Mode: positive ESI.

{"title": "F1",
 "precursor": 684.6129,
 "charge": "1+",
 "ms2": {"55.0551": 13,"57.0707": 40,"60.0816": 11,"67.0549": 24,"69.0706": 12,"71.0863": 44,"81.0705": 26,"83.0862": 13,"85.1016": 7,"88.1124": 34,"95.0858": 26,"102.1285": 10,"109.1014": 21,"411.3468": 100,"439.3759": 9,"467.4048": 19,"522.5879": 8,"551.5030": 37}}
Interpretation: Ion formula C41H82NO6+; adduct and structure open. Observed at 14.7 min. CE 40.
Peak assignments: 551.5030 C35H67O4+ (C6H15NO2 lost) | 411.3468 C25H47O4+ | 109.1014 C8H13+ | 95.0858 C7H11+ | 85.1016 C6H13+ | 83.0862 C6H11+ | 81.0705 C6H9+ | 71.0863 C5H11+ | 69.0706 C5H9+ | 67.0549 C5H7+ | 57.0707 C4H9+ | 55.0551 C4H7+

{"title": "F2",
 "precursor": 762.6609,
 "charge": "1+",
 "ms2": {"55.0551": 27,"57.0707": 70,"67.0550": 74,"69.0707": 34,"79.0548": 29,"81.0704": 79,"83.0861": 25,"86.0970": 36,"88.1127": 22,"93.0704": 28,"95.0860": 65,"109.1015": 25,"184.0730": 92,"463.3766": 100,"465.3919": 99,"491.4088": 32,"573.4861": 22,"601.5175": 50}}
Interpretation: The ion is best explained as C47H88NO6+. Observed at 14.8 min. CE 40.
Peak assignments: 601.5175 C39H69O4+ (C8H19NO2 lost) | 573.4861 C37H65O4+ (C10H23NO2 lost) | 491.4088 C31H55O4+ | 184.0730 C9H12O4+• | 109.1015 C8H13+ | 95.0860 C7H11+ | 93.0704 C7H9+ | 88.1127 C5H14N+ | 86.0970 C5H12N+ | 83.0861 C6H11+ | 81.0704 C6H9+ | 79.0548 C6H7+ | 69.0707 C5H9+ | 67.0550 C5H7+ | 57.0707 C4H9+ | 55.0551 C4H7+

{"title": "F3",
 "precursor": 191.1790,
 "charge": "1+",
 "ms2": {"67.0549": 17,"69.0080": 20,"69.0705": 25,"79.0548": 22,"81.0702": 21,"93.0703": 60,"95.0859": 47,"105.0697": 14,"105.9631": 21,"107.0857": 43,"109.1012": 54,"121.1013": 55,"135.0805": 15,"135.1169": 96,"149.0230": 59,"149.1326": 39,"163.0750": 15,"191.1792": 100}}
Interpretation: Ion formula C14H23+; adduct and structure open. Observed at 14.8 min. CE 40.
Peak assignments: 191.1792 precursor | 149.1326 C11H17+ (C3H6 lost) | 135.1169 C10H15+ (C4H8 lost) | 121.1013 C9H13+ (C5H10 lost) | 109.1012 C8H13+ (C6H10 lost) | 107.0857 C8H11+ (C6H12 lost) | 105.0697 C8H9+ (C6H14 lost) | 95.0859 C7H11+ (C7H12 lost) | 93.0703 C7H9+ (C7H14 lost) | 81.0702 C6H9+ (C8H14 lost) | 79.0548 C6H7+ (C8H16 lost) | 69.0705 C5H9+ (C9H14 lost) | 67.0549 C5H7+ (C9H16 lost)

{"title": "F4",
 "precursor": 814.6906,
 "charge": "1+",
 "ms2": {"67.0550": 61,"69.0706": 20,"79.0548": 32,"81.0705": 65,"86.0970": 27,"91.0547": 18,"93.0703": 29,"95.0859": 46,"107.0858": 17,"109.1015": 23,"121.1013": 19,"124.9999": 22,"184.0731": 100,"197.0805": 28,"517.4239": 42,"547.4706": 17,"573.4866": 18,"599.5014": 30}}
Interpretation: Formula only (level 4): ion C51H92NO6+; adduct uncertain. Observed at 14.9 min. CE 40.
Peak assignments: 599.5014 C39H67O4+ | 573.4866 C37H65O4+ | 547.4706 C35H63O4+ | 517.4239 C33H57O4+ | 197.0805 C10H13O4+ | 184.0731 C9H12O4+• | 121.1013 C9H13+ | 109.1015 C8H13+ | 107.0858 C8H11+ | 95.0859 C7H11+ | 93.0703 C7H9+ | 91.0547 C7H7+ | 86.0970 C5H12N+ | 81.0705 C6H9+ | 79.0548 C6H7+ | 69.0706 C5H9+ | 67.0550 C5H7+

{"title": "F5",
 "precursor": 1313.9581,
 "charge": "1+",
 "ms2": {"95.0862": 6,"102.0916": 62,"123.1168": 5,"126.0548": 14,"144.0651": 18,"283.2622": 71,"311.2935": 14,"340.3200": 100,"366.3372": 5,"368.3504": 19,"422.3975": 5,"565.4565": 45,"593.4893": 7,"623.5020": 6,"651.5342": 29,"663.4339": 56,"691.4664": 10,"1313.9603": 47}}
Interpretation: Unassigned. Observed at 15.0 min. CE 40.

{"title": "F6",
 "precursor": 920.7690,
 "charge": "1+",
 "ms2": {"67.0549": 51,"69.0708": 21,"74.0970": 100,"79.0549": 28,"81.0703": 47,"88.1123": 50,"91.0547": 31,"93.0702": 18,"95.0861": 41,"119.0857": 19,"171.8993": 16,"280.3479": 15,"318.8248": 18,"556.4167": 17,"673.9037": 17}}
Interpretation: Ion formula C59H102NO6+; adduct and structure open. Likely class: Glycerolipids. Observed at 15.1 min. CE 40.
Peak assignments: 556.4167 C35H56O5+• | 119.0857 C9H11+ | 95.0861 C7H11+ | 93.0702 C7H9+ | 91.0547 C7H7+ | 81.0703 C6H9+ | 79.0549 C6H7+ | 69.0708 C5H9+ | 67.0549 C5H7+

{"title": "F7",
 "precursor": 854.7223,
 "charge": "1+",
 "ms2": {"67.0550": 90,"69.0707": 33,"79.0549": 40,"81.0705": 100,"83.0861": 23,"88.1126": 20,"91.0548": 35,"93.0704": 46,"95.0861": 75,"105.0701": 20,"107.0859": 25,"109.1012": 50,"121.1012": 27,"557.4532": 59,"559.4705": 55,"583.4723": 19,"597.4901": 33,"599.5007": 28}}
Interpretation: Ion formula C54H96NO6+; adduct and structure open. Observed at 15.1 min. CE 40.
Peak assignments: 597.4901 C39H65O4+ | 583.4723 C38H63O4+ | 559.4705 C36H63O4+ | 121.1012 C9H13+ | 109.1012 C8H13+ | 107.0859 C8H11+ | 105.0701 C8H9+ | 95.0861 C7H11+ | 93.0704 C7H9+ | 91.0548 C7H7+ | 83.0861 C6H11+ | 81.0705 C6H9+ | 79.0549 C6H7+ | 69.0707 C5H9+ | 67.0550 C5H7+

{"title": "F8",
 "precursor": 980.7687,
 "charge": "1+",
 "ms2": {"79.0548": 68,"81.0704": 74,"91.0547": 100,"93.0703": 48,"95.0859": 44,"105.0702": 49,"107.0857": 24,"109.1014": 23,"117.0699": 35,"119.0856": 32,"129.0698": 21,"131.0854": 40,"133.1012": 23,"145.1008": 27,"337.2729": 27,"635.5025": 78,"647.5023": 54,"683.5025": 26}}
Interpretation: Ion formula C64H102NO6+; adduct and structure open. Likely class: Glycerolipids. Observed at 15.1 min. CE 40.
Peak assignments: 683.5025 C46H67O4+ | 647.5023 C43H67O4+ | 635.5025 C42H67O4+ | 337.2729 C21H37O3+ | 145.1008 C11H13+ | 133.1012 C10H13+ | 131.0854 C10H11+ | 129.0698 C10H9+ | 119.0856 C9H11+ | 117.0699 C9H9+ | 109.1014 C8H13+ | 107.0857 C8H11+ | 105.0702 C8H9+ | 95.0859 C7H11+ | 93.0703 C7H9+ | 91.0547 C7H7+ | 81.0704 C6H9+ | 79.0548 C6H7+

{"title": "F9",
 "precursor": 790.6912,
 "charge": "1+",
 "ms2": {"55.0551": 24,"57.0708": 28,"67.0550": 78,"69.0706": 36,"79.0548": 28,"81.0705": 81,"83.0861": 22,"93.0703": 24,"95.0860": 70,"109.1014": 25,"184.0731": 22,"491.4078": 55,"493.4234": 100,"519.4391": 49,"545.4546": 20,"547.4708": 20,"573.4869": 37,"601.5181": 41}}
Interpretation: Level 3: TG 46:3 | C49H88O6 | [M+NH4]+. Only the total of carbons and double bonds is known. Observed at 15.1 min. CE 40.
Peak assignments: 601.5181 C39H69O4+ (C10H23NO2 lost) | 573.4869 C37H65O4+ | 547.4708 C35H63O4+ | 519.4391 C33H59O4+ | 109.1014 C8H13+ | 95.0860 C7H11+ | 93.0703 C7H9+ | 83.0861 C6H11+ | 81.0705 C6H9+ | 79.0548 C6H7+ | 69.0706 C5H9+ | 67.0550 C5H7+ | 57.0708 C4H9+ | 55.0551 C4H7+

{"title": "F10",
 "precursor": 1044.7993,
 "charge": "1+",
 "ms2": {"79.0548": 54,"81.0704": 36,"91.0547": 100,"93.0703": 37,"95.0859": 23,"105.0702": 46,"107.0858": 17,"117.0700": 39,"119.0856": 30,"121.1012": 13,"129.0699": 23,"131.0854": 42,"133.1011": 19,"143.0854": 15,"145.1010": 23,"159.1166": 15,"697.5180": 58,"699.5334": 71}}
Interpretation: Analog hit: TG 60:12 | [M+NH4]+ | delta +76.0313 | +C6H4. That gives C69H102O6 ([M+NH4]+). Treat the relationship as a lead only. Observed at 15.1 min. CE 40.
Peak assignments: 699.5334 C47H71O4+ | 159.1166 C12H15+ | 145.1010 C11H13+ | 143.0854 C11H11+ | 133.1011 C10H13+ | 131.0854 C10H11+ | 129.0699 C10H9+ | 121.1012 C9H13+ | 119.0856 C9H11+ | 117.0700 C9H9+ | 107.0858 C8H11+ | 105.0702 C8H9+ | 95.0859 C7H11+ | 93.0703 C7H9+ | 91.0547 C7H7+

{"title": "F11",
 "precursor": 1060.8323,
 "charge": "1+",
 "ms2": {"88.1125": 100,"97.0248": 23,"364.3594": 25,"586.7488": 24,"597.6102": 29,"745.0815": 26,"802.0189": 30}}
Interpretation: Not annotated. Observed at 15.2 min. CE 40.

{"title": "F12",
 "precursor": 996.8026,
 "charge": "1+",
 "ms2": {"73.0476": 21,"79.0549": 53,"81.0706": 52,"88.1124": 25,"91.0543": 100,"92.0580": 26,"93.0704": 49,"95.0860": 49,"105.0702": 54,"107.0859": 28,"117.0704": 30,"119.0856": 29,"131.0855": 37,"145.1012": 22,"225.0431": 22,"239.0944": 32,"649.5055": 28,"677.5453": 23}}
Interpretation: Ion formula C65H106NO6+; adduct and structure open. Observed at 15.2 min. CE 40.
Peak assignments: 649.5055 C42H67NO4+• | 239.0944 C15H13NO2+• | 225.0431 C13H7NO3+• | 145.1012 C11H13+ | 131.0855 C10H11+ | 119.0856 C9H11+ | 117.0704 C9H9+ | 107.0859 C8H11+ | 105.0702 C8H9+ | 95.0860 C7H11+ | 93.0704 C7H9+ | 91.0543 C7H7+ | 81.0706 C6H9+ | 79.0549 C6H7+

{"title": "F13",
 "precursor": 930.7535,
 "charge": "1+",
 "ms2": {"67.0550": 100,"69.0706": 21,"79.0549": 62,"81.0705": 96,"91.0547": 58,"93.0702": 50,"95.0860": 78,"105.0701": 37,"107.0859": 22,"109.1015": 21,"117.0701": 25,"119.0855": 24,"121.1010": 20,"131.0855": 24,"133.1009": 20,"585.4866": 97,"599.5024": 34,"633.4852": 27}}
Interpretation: Ion formula C60H100NO6+; adduct and structure open. Observed at 15.2 min. CE 40.
Peak assignments: 599.5024 C39H67O4+ | 585.4866 C38H65O4+ | 133.1009 C10H13+ | 131.0855 C10H11+ | 121.1010 C9H13+ | 119.0855 C9H11+ | 117.0701 C9H9+ | 109.1015 C8H13+ | 107.0859 C8H11+ | 105.0701 C8H9+ | 95.0860 C7H11+ | 93.0702 C7H9+ | 91.0547 C7H7+ | 81.0705 C6H9+ | 79.0549 C6H7+ | 69.0706 C5H9+ | 67.0550 C5H7+

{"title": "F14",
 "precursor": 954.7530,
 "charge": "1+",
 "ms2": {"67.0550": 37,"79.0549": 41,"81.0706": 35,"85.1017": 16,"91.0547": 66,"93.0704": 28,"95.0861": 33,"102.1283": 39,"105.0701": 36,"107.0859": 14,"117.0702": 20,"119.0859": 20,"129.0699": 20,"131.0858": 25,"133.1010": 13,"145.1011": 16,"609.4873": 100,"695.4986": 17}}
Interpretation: Ion formula C62H100NO6+; adduct and structure open. Observed at 15.2 min. CE 40.
Peak assignments: 609.4873 C40H65O4+ | 145.1011 C11H13+ | 133.1010 C10H13+ | 131.0858 C10H11+ | 129.0699 C10H9+ | 119.0859 C9H11+ | 117.0702 C9H9+ | 107.0859 C8H11+ | 105.0701 C8H9+ | 95.0861 C7H11+ | 93.0704 C7H9+ | 91.0547 C7H7+ | 85.1017 C6H13+ | 81.0706 C6H9+ | 79.0549 C6H7+ | 67.0550 C5H7+

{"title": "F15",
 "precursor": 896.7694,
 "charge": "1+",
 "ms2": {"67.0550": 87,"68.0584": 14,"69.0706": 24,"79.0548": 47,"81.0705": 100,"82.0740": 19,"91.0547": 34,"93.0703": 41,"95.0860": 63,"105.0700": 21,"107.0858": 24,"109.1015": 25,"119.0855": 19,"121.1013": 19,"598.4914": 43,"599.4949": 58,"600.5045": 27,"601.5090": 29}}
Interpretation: Ion formula C57H102NO6+; adduct and structure open. Likely class: Glycerolipids. Observed at 15.3 min. CE 40.
Peak assignments: 601.5090 C38H67NO4+• | 599.4949 C38H65NO4+• | 121.1013 C9H13+ | 119.0855 C9H11+ | 109.1015 C8H13+ | 107.0858 C8H11+ | 105.0700 C8H9+ | 95.0860 C7H11+ | 93.0703 C7H9+ | 91.0547 C7H7+ | 81.0705 C6H9+ | 79.0548 C6H7+ | 69.0706 C5H9+ | 67.0550 C5H7+

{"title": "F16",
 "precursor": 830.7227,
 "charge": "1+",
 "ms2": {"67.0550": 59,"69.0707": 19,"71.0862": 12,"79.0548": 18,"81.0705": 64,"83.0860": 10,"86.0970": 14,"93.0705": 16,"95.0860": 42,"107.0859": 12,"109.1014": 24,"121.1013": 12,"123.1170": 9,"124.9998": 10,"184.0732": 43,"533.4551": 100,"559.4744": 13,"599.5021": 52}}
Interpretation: Level 4: C52H96NO6+. Observed at 15.3 min. CE 40.
Peak assignments: 599.5021 C39H67O4+ | 559.4744 C36H63O4+ | 533.4551 C34H61O4+ | 184.0732 C9H12O4+• | 123.1170 C9H15+ | 121.1013 C9H13+ | 109.1014 C8H13+ | 107.0859 C8H11+ | 95.0860 C7H11+ | 93.0705 C7H9+ | 86.0970 C5H12N+ | 83.0860 C6H11+ | 81.0705 C6H9+ | 79.0548 C6H7+ | 71.0862 C5H11+ | 69.0707 C5H9+ | 67.0550 C5H7+

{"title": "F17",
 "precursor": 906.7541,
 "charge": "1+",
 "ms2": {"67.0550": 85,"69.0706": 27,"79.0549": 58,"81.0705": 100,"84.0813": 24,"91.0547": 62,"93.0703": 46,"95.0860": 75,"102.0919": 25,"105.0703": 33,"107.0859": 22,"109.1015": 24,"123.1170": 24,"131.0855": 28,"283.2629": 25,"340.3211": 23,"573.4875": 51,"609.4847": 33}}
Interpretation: Ion formula C58H100NO6+; adduct and structure open. Observed at 15.3 min. CE 40.
Peak assignments: 573.4875 C37H65O4+ | 340.3211 C21H42NO2+ | 283.2629 C18H35O2+ | 131.0855 C10H11+ | 123.1170 C9H15+ | 109.1015 C8H13+ | 107.0859 C8H11+ | 105.0703 C8H9+ | 95.0860 C7H11+ | 93.0703 C7H9+ | 91.0547 C7H7+ | 81.0705 C6H9+ | 79.0549 C6H7+ | 69.0706 C5H9+ | 67.0550 C5H7+

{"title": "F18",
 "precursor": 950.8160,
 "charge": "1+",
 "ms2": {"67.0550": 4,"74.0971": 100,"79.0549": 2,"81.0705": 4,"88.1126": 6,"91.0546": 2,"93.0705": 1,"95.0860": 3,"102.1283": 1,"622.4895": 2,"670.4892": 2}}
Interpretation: Ion formula C61H108NO6+; adduct and structure open. Likely class: Glycerolipids. Observed at 15.3 min. CE 40.
Peak assignments: 81.0705 C6H9+ | 67.0550 C5H7+

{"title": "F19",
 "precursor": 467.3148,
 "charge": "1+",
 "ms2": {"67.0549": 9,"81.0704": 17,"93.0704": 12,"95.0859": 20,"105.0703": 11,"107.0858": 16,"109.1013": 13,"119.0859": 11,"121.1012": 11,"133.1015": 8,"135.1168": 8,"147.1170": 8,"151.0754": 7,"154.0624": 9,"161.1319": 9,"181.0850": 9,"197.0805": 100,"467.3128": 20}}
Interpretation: Tentative composition C30H43O4+. Observed at 15.4 min. CE 40.
Peak assignments: 467.3128 precursor | 197.0805 C10H13O4+ | 151.0754 C9H11O2+ | 147.1170 C11H15+ | 135.1168 C10H15+ | 133.1015 C10H13+ | 121.1012 C9H13+ | 119.0859 C9H11+ | 109.1013 C8H13+ | 107.0858 C8H11+ | 105.0703 C8H9+ | 95.0859 C7H11+ | 93.0704 C7H9+ | 81.0704 C6H9+ | 67.0549 C5H7+

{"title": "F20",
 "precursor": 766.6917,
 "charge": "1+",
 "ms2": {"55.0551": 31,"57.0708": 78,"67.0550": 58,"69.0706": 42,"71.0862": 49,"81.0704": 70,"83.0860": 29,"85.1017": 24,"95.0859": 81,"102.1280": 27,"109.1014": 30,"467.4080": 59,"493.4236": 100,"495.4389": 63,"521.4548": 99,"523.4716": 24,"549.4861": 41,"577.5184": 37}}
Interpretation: Ion formula C47H92NO6+; adduct and structure open. Observed at 15.4 min. CE 40.
Peak assignments: 577.5184 C37H69O4+ (C10H23NO2 lost) | 549.4861 C35H65O4+ | 523.4716 C33H63O4+ | 521.4548 C33H61O4+ | 493.4236 C31H57O4+ | 467.4080 C29H55O4+ | 109.1014 C8H13+ | 95.0859 C7H11+ | 85.1017 C6H13+ | 83.0860 C6H11+ | 81.0704 C6H9+ | 71.0862 C5H11+ | 69.0706 C5H9+ | 67.0550 C5H7+ | 57.0708 C4H9+ | 55.0551 C4H7+

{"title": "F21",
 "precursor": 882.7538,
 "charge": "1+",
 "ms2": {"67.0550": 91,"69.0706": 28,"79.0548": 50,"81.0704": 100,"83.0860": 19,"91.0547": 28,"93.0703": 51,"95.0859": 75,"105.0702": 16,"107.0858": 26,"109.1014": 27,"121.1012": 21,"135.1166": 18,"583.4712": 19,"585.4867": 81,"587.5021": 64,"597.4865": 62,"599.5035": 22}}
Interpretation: triacylglycerol; TG 53:6; C56H96O6; [M+NH4]+. Observed at 15.5 min. CE 40.
Peak assignments: 599.5035 C39H67O4+ | 597.4865 C39H65O4+ | 587.5021 C38H67O4+ | 585.4867 C38H65O4+ | 583.4712 C38H63O4+ | 135.1166 C10H15+ | 121.1012 C9H13+ | 109.1014 C8H13+ | 107.0858 C8H11+ | 105.0702 C8H9+ | 95.0859 C7H11+ | 93.0703 C7H9+ | 91.0547 C7H7+ | 83.0860 C6H11+ | 81.0704 C6H9+ | 79.0548 C6H7+ | 69.0706 C5H9+ | 67.0550 C5H7+

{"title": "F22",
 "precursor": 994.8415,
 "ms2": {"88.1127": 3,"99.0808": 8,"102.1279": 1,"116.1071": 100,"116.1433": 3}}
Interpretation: Unknown. Observed at 15.6 min. CE 40.

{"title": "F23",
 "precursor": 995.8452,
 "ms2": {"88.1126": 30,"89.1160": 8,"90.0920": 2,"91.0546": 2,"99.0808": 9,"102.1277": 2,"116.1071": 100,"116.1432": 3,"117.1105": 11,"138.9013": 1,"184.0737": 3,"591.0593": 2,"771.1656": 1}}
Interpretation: No annotation. Observed at 15.6 min. CE 40.

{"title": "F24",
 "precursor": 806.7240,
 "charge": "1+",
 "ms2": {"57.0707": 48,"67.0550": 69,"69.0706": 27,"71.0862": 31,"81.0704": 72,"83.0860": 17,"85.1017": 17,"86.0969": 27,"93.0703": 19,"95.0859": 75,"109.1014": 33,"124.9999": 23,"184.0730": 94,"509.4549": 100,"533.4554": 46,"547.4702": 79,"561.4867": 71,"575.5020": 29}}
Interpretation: Precursor ion composition C50H96NO6+; no structure assigned. Observed at 15.6 min. CE 40.
Peak assignments: 575.5020 C37H67O4+ | 561.4867 C36H65O4+ | 533.4554 C34H61O4+ | 509.4549 C32H61O4+ | 184.0730 C9H12O4+• | 109.1014 C8H13+ | 95.0859 C7H11+ | 93.0703 C7H9+ | 86.0969 C5H12N+ | 85.1017 C6H13+ | 83.0860 C6H11+ | 81.0704 C6H9+ | 71.0862 C5H11+ | 69.0706 C5H9+ | 67.0550 C5H7+ | 57.0707 C4H9+

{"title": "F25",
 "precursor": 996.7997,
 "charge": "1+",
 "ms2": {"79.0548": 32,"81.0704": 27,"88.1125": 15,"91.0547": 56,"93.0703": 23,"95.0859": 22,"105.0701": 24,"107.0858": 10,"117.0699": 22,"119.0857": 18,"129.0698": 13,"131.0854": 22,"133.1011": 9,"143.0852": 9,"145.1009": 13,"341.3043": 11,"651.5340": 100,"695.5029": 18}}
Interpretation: Tentative composition C65H106NO6+. Observed at 15.7 min. CE 40.
Peak assignments: 695.5029 C47H67O4+ | 651.5340 C43H71O4+ | 341.3043 C21H41O3+ | 145.1009 C11H13+ | 143.0852 C11H11+ | 133.1011 C10H13+ | 131.0854 C10H11+ | 129.0698 C10H9+ | 119.0857 C9H11+ | 117.0699 C9H9+ | 107.0858 C8H11+ | 105.0701 C8H9+ | 95.0859 C7H11+ | 93.0703 C7H9+ | 91.0547 C7H7+ | 81.0704 C6H9+ | 79.0548 C6H7+

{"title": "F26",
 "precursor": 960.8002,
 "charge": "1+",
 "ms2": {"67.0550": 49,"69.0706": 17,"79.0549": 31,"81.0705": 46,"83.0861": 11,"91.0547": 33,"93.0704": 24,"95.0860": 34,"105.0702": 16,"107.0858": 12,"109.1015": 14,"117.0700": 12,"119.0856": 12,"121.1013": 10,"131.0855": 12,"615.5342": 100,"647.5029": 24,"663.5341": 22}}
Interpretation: Likely formula C62H102O6 ([M+NH4]+, ion C62H106NO6+). Observed at 15.8 min. CE 40.
Peak assignments: 663.5341 C44H71O4+ | 647.5029 C43H67O4+ | 615.5342 C40H71O4+ | 131.0855 C10H11+ | 121.1013 C9H13+ | 119.0856 C9H11+ | 117.0700 C9H9+ | 109.1015 C8H13+ | 107.0858 C8H11+ | 105.0702 C8H9+ | 95.0860 C7H11+ | 93.0704 C7H9+ | 91.0547 C7H7+ | 83.0861 C6H11+ | 81.0705 C6H9+ | 79.0549 C6H7+ | 69.0706 C5H9+ | 67.0550 C5H7+

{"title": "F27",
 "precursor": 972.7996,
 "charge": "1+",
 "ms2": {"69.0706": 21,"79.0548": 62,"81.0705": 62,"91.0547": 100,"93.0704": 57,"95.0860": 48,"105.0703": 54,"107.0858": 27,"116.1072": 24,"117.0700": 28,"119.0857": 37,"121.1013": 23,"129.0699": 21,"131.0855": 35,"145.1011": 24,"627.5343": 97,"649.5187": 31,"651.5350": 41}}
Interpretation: Ion formula C63H106NO6+; adduct and structure open. Observed at 15.8 min. CE 40.
Peak assignments: 651.5350 C43H71O4+ | 649.5187 C43H69O4+ | 627.5343 C41H71O4+ | 145.1011 C11H13+ | 131.0855 C10H11+ | 129.0699 C10H9+ | 121.1013 C9H13+ | 119.0857 C9H11+ | 117.0700 C9H9+ | 107.0858 C8H11+ | 105.0703 C8H9+ | 95.0860 C7H11+ | 93.0704 C7H9+ | 91.0547 C7H7+ | 81.0705 C6H9+ | 79.0548 C6H7+ | 69.0706 C5H9+

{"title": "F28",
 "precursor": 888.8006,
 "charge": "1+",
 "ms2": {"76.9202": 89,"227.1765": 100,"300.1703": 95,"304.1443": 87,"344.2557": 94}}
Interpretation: No confident match or formula. Observed at 15.8 min. CE 40.

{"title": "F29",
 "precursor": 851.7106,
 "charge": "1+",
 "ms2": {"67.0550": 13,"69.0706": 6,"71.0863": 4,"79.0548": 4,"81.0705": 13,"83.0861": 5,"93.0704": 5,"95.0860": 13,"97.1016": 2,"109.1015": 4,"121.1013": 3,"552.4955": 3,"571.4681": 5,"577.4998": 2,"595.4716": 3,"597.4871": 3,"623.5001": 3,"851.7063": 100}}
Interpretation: Likely formula C53H96O6 ([M+Na]+, ion C53H96NaO6+). Observed at 15.8 min. CE 40.
Peak assignments: 851.7063 precursor | 623.5001 C39H68NaO4+ | 595.4716 C37H64NaO4+ | 577.4998 C38H66NaO2+ | 571.4681 C35H64NaO4+ | 121.1013 C9H13+ | 109.1015 C8H13+ | 97.1016 C7H13+ | 95.0860 C7H11+ | 93.0704 C7H9+ | 83.0861 C6H11+ | 81.0705 C6H9+ | 79.0548 C6H7+ | 71.0863 C5H11+ | 69.0706 C5H9+ | 67.0550 C5H7+

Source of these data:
Sample origin: Mus musculus
Acquired on: Thermo Q Exactive Plus Orbitrap
Sample metadata: genotype: Fgf21 floxed control (wild type); treatment: sham surgery (control); time: 2 weeks post-surgery; material: heart; method: positive ion mode, reversed phase C18; sample source: Heart
Project: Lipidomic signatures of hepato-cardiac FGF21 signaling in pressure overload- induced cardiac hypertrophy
